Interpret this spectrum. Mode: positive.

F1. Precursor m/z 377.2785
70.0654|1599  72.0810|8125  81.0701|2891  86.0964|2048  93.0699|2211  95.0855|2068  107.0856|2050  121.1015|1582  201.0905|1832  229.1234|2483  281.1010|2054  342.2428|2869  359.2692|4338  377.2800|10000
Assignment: Tentative composition C22H37N2O3+. Confidence 0.74. tR 3.6 min.
Peak assignments: 70.0654 C4H8N+; 72.0810 C4H10N+; 81.0701 C6H9+; 86.0964 C5H12N+; 93.0699 C7H9+; 95.0855 C7H11+; 107.0856 C8H11+; 121.1015 C9H13+; 201.0905 C13H13O2+; 342.2428 C22H32NO2+ (loss of H2O + NH3); 359.2692 C22H35N2O2+ (loss of H2O); 377.2800 C22H37N2O3+ precursor

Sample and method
Species: Mus musculus
Mass spectrometer: Q Exactive
Strain: C57BL/6N
Material: feces
Method: C18 UHPLC, Q Exactive, positive mode
Dataset: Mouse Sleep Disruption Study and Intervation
